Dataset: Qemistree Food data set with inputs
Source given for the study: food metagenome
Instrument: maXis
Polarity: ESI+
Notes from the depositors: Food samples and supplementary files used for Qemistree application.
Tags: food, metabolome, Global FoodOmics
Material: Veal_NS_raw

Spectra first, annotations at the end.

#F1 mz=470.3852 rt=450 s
{"data": [[81.0689, 1], [83.0886, 1], [85.0293, 32, "C4H5O2+"], [86.0316, 2], [95.0861, 3, "C7H11+"], [103.0405, 2], [109.1014, 2, "C8H13+"], [111.1169, 1], [125.0016, 1], [129.0793, 1], [137.1340, 1], [144.1015, 10, "C7H14NO2+"], [145.0497, 10, "C6H9O4+"], [146.0544, 1], [151.1141, 1], [162.1119, 1], [184.0713, 5], [204.1222, 2, "C9H18NO4+"], [273.2600, 2], [291.2719, 2], [337.2017, 1], [343.1933, 1], [393.2948, 2], [411.3101, 2, "C24H43O5+"], [468.3733, 1], [470.3849, 100, "C27H52NO5+ precursor"]]}
#F2 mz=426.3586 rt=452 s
{"data": [[85.0294, 53, "C4H5O2+"], [86.0329, 3], [95.0863, 2, "C7H11+"], [97.1018, 1], [109.1011, 1, "C8H13+"], [121.1014, 2], [135.1172, 2, "C10H15+"], [144.1019, 15, "C7H14NO2+"], [145.1046, 1], [149.1324, 2], [241.1441, 1, "C13H21O4+"], [247.2422, 3, "C18H31+"], [255.1586, 2, "C14H23O4+"], [265.2522, 4, "C18H33O+"], [269.1758, 2, "C15H25O4+"], [283.1905, 2, "C16H27O4+"], [297.2059, 2], [311.2221, 2, "C18H31O4+"], [367.2849, 11, "C22H39O4+"], [368.2885, 3], [426.3586, 100, "C25H48NO4+ precursor"]]}
#F3 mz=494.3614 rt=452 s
{"data": [[86.0973, 9, "C5H12N+"], [104.1071, 54, "C5H14NO+"], [105.1101, 3], [124.9997, 33, "C2H6O4P+"], [143.0111, 2], [166.0630, 7, "C5H13NO3P+"], [181.0247, 22], [182.0320, 2], [184.0731, 100], [185.0759, 9], [240.0988, 27, "C8H19NO5P+"], [321.2058, 4], [331.2166, 2], [337.2037, 3], [339.2223, 5], [357.2307, 3], [478.3285, 6, "C24H49NO6P+"], [479.3340, 3], [494.3611, 95, "C25H53NO6P+ precursor"]]}
#F4 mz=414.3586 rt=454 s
{"data": [[85.0298, 59], [86.0339, 4], [121.0611, 2], [129.0815, 2], [144.1022, 10, "C7H14NO2+"], [184.0739, 6], [225.2590, 2], [271.2634, 6, "C17H35O2+"], [272.2732, 2], [293.2947, 2], [355.2840, 40, "C21H39O4+"], [356.2885, 7], [357.2868, 2], [412.3421, 1], [414.3579, 100, "C24H48NO4+ precursor"]]}
#F5 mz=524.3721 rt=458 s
{"data": [[86.0972, 3], [104.1074, 19, "C5H14NO+"], [125.0001, 5, "C2H6O4P+"], [184.0732, 100], [185.0766, 7], [258.1097, 3], [341.3057, 5, "C21H41O3+"], [506.3614, 5, "C26H53NO6P+"], [524.3718, 28, "C26H55NO7P+ precursor"]]}
#F6 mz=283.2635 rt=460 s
{"data": [[69.0720, 30], [71.0872, 7], [79.0567, 16], [81.0708, 33, "C6H9+"], [83.0495, 6, "C5H7O+"], [83.0868, 43], [91.0556, 6], [93.0701, 45, "C7H9+"], [95.0860, 60, "C7H11+"], [97.0656, 35, "C6H9O+"], [97.1015, 39, "C7H13+"], [98.1052, 9], [107.0857, 72, "C8H11+"], [108.0889, 8], [109.1012, 37, "C8H13+"], [111.0808, 30, "C7H11O+"], [111.1175, 15, "C8H15+"], [121.1013, 78, "C9H13+"], [123.1165, 12, "C9H15+"], [125.0960, 29, "C8H13O+"], [125.1338, 6], [135.1167, 100, "C10H15+"], [136.1211, 11], [137.1315, 10], [139.1111, 35, "C9H15O+"], [149.1324, 75, "C11H17+"], [150.1356, 11], [153.1277, 25, "C10H17O+"], [163.1469, 30], [167.1423, 19, "C11H19O+"], [177.1651, 22], [181.1616, 9], [191.1793, 15], [195.1744, 6, "C13H23O+"], [205.1961, 7, "C15H25+"], [247.2418, 20, "C18H31+"]]}
#F7 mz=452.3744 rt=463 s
{"data": [[69.0715, 1], [81.0712, 1], [83.0862, 1], [85.0293, 37, "C4H5O2+"], [86.0328, 2], [95.0863, 2, "C7H11+"], [97.1011, 2, "C7H13+"], [109.1012, 2, "C8H13+"], [111.1174, 1], [121.1008, 1], [123.1171, 1], [133.1007, 1], [135.1179, 2, "C10H15+"], [137.1325, 1], [139.1103, 1], [144.1015, 11, "C7H14NO2+"], [145.1035, 1], [147.1171, 1], [157.0502, 1], [161.1326, 1, "C12H17+"], [175.1482, 1], [184.0749, 1], [191.1786, 1], [241.1430, 1], [255.1588, 1], [273.2561, 1], [281.1707, 1], [283.1921, 1], [291.2686, 2, "C20H35O+"], [295.1877, 1], [393.2990, 1], [452.3744, 100, "C27H50NO4+ precursor"]]}
#F8 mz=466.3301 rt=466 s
{"data": [[98.9848, 2], [155.0106, 7, "C3H8O5P+"], [294.3159, 100, "C20H40N+"], [295.3191, 24], [296.3209, 3], [312.3264, 23, "C20H42NO+"], [313.3300, 6], [392.2930, 6, "C20H43NO4P+"], [448.3206, 5, "C23H47NO5P+"], [466.3302, 14, "C23H49NO6P+ precursor"]]}
#F9 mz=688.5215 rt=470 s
{"data": [[85.1022, 8, "C6H13+"], [87.0470, 3], [89.0602, 54, "C4H9O2+"], [111.1175, 3, "C8H15+"], [113.1325, 6, "C8H17+"], [117.0915, 8, "C6H13O2+"], [127.1477, 6, "C9H19+"], [131.0702, 5, "C6H11O3+"], [133.0854, 100, "C6H13O3+"], [134.0870, 7], [161.1167, 4, "C8H17O3+"], [169.1946, 15, "C12H25+"], [170.1985, 3], [175.0963, 5, "C8H15O4+"], [177.1114, 37, "C8H17O4+"], [178.1173, 5], [184.0733, 21], [213.2216, 11, "C14H29O+"], [221.1403, 14, "C13H19NO2+•"], [257.2529, 11], [265.1660, 6, "C12H25O6+"], [301.2743, 12, "C18H37O3+"], [309.1824, 3], [337.2744, 3], [353.2151, 3], [371.2357, 3], [415.2523, 3, "C18H39O10+"], [503.3145, 6], [504.3028, 3], [504.3478, 3], [621.3884, 3], [622.3973, 3], [671.4946, 19, "C34H71O12+"], [672.4976, 10], [673.4951, 4], [688.5215, 38, "C34H74NO12+ precursor"]]}
#F10 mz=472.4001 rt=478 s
{"data": [[85.0290, 33, "C4H5O2+"], [86.0360, 2], [103.0382, 2, "C4H7O3+"], [137.0460, 1], [144.1021, 11, "C7H14NO2+"], [145.0491, 10, "C6H9O4+"], [145.1068, 1], [146.0488, 1], [163.1474, 1, "C12H19+"], [167.1470, 1], [184.0747, 6], [204.1220, 2, "C9H18NO4+"], [275.2726, 1], [319.1960, 1], [339.2607, 1], [395.3183, 4], [396.3108, 1], [469.3760, 4], [470.3786, 2], [472.3996, 100, "C27H54NO5+ precursor"]]}
#F11 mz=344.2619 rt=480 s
{"data": [[81.0713, 3], [83.0878, 4], [86.9920, 5], [87.0264, 5, "C4H7S+"], [88.0244, 3], [95.0863, 5, "C7H11+"], [97.1002, 3], [101.0399, 5], [105.0014, 5, "C3H5O2S+"], [109.1032, 2], [116.0529, 4], [240.2685, 100, "C16H34N+"], [241.2434, 3], [241.2731, 11], [255.2150, 7, "C16H31S+"], [264.2657, 6], [281.2311, 4], [298.2553, 47, "C18H36NS+"], [299.2615, 8], [300.2575, 3], [327.2374, 10, "C19H35O2S+"], [344.2606, 67, "C19H38NO2S+ precursor"]]}
#F12 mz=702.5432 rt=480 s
{"data": [[121.1009, 3], [135.1174, 4], [149.1320, 3], [155.0098, 2], [184.0741, 23], [247.2441, 4], [265.2529, 6, "C18H33O+"], [266.2862, 7], [279.2665, 11], [280.2724, 2], [308.2981, 4], [311.2552, 2], [313.2723, 2], [339.2894, 100, "C21H39O3+"], [340.2935, 26], [341.2950, 3], [364.2616, 12, "C18H39NO4P+"], [365.2648, 3], [438.2977, 3], [561.5239, 9, "C37H69O3+"], [562.5235, 4]]}
#F13 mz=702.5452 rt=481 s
{"data": [[95.0869, 4], [121.1024, 5], [135.1164, 5, "C10H15+"], [149.1339, 3], [184.0729, 27], [265.2499, 4], [266.2830, 6, "C18H36N+"], [279.2693, 12, "C19H35O+"], [280.2699, 2], [308.2945, 4, "C20H38NO+"], [311.2627, 3], [339.2892, 100, "C21H39O3+"], [340.2915, 20], [341.2964, 4], [364.2614, 14, "C18H39NO4P+"], [365.2640, 4], [438.3024, 2], [561.5240, 8, "C37H69O3+"], [562.5298, 4]]}
#F14 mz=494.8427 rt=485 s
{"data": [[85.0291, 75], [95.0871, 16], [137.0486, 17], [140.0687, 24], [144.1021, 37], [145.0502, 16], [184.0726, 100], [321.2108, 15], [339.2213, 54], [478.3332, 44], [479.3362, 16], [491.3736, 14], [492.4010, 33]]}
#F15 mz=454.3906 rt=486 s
{"data": [[85.0296, 28], [86.0329, 1], [95.0854, 1], [97.1020, 1], [109.1013, 1], [111.1165, 1], [121.1020, 1], [135.1174, 2, "C10H15+"], [139.1114, 1], [144.1018, 8, "C7H14NO2+"], [145.1052, 1], [149.1318, 1], [153.1260, 1], [157.0505, 1], [184.0742, 1], [227.1281, 1], [241.1444, 1], [255.1591, 1, "C14H23O4+"], [269.1738, 2, "C15H25O4+"], [275.2737, 1, "C20H35+"], [283.1906, 2, "C16H27O4+"], [293.2830, 3, "C20H37O+"], [297.2051, 1, "C17H29O4+"], [311.2213, 1, "C18H31O4+"], [325.2364, 1, "C19H33O4+"], [339.2522, 1], [353.2708, 1], [395.3151, 8, "C24H43O4+"], [396.3180, 2], [454.3900, 100, "C27H52NO4+ precursor"]]}
#F16 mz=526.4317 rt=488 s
{"data": [[89.0600, 38], [133.0859, 100], [134.0889, 11], [151.1009, 3], [177.1118, 31], [178.1148, 4], [184.0712, 20], [185.0774, 5], [239.1462, 7], [283.1740, 15, "C12H27O7+"], [327.2022, 46, "C14H31O8+"], [328.2046, 13], [337.2083, 3], [339.2146, 4], [478.3293, 5], [479.3370, 3], [509.4066, 4], [524.3640, 3]]}
#F17 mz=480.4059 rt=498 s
{"data": [[69.0717, 1], [81.0712, 1], [83.0869, 1], [85.0291, 33, "C4H5O2+"], [86.0332, 1], [95.0863, 2, "C7H11+"], [97.1017, 2, "C7H13+"], [109.1013, 2, "C8H13+"], [111.1171, 1], [121.1004, 1], [123.1176, 1], [125.0972, 1], [133.1014, 1], [135.1167, 2, "C10H15+"], [137.1335, 1], [144.1021, 10, "C7H14NO2+"], [145.1055, 1], [147.1170, 1], [149.1326, 1], [157.0493, 1], [161.1337, 1], [184.0727, 1], [241.1425, 1], [255.1576, 1], [269.1758, 1], [283.1908, 1], [297.2078, 1], [319.3014, 2, "C22H39O+"], [339.2514, 1], [421.3315, 1], [480.4056, 100, "C29H54NO4+ precursor"]]}
#F18 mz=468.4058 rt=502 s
{"data": [[83.0867, 2], [85.0292, 58, "C4H5O2+"], [86.0321, 2], [97.1006, 3, "C7H13+"], [111.0831, 1], [111.1158, 2], [125.0009, 2], [125.1316, 1], [135.1195, 1], [137.0467, 3], [144.1029, 13, "C7H14NO2+"], [149.1324, 2], [171.0655, 2], [177.1652, 1], [184.0732, 10], [269.1711, 2], [289.2866, 1], [297.2019, 2], [307.2974, 3], [308.3002, 1], [311.2206, 1], [325.2121, 1], [325.2391, 1], [353.2662, 1], [367.2944, 1], [409.3320, 19, "C25H45O4+"], [410.3349, 5], [468.4062, 100, "C28H54NO4+ precursor"]]}

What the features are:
F1 (470.3852): Lipid: CAR 20:1;O (C27H51NO5, [M+H]+). Only the carbons, unsaturation and extra oxygens of the chain are known.
F2 (426.3586): [M+H]+ of CAR 18:1, C25H47NO4; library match, given at the level the spectrum supports. Class: acylcarnitine.
F3 (494.3614): Likely formula C25H52NO6P ([M+H]+, ion C25H53NO6P+). Likely class: Glycerophospholipids. Confidence 0.99.
F4 (414.3586): Fragments are those of a acylcarnitine. Mass fits CAR 17:0, C24H47NO4, as [M+H]+.
F5 (524.3721): lysophosphatidylcholine; LPC 18:0; C26H54NO7P; [M+H]+. The spectrum gives chain length, not branching or attachment site.
F6 (283.2635): Ion formula C18H35O2+; adduct and structure open. Likely class: Fatty Acyls.
F7 (452.3744): CAR 20:2, C27H49NO4, [M+H]+; acylcarnitine by its class-specific fragments. Double-bond position and branching are not determined.
F8 (466.3301): Ion formula C23H49NO6P+; adduct and structure open. Likely class: Glycerophospholipids.
F9 (688.5215): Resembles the [M+NH4]+ spectrum of Polidocanol (CCCCCCCCCCCCOCCOCCOCCOCCOCCOCCOCCOCCOCCO, m/z 600.4681); the precursor differs by +C4H8O2. Likely C34H70O12, observed as [M+NH4]+. The link is tentative.
F10 (472.4001): Fragments are those of a acylcarnitine. Mass fits CAR 20:0;O, C27H53NO5, as [M+H]+.
F11 (344.2619): Likely formula C19H37NO2S ([M+H]+, ion C19H38NO2S+). Likely class: Carboxylic acids and derivatives. Confidence 0.98.
Chance of each structure for C19H37NO2S [M+H]+: CCCCCCCCCCCCCCCC1NC(C(=O)O)CS1 (in silico) 21%; not listed 79%
F12 (702.5432): Ion formula C39H77NO7P+; adduct and structure open. Likely class: Glycerophospholipids. Confidence 1.00.
F13 (702.5452): Ion formula C39H77NO7P+; adduct and structure open. Likely class: Glycerophospholipids.
F14 (494.8427): No confident match or formula.
F15 (454.3906): Fragments are those of a acylcarnitine. Mass fits CAR 20:1, C27H51NO4, as [M+H]+.
F16 (526.4317): Likely formula C27H56O8 ([M+NH4]+, ion C27H60NO8+). Likely class: Organooxygen compounds.
Chance of each structure for C27H56O8 [M+NH4]+: CCCCCCCCCCCCCOCCOCCOCCOCCOCCOCCOCCO 19%; CCCCCCCCCCCC(C)OCCOCCOCCOCCOCCOCCOCCO (in silico) 10%; not listed 71%
F17 (480.4059): Lipid: CAR 22:2 (C29H53NO4, [M+H]+). The chain is known only by its carbons and double bonds.
F18 (468.4058): Fragments are those of a acylcarnitine. Mass fits CAR 21:1, C28H53NO4, as [M+H]+. The chain is known only by its carbons and double bonds.
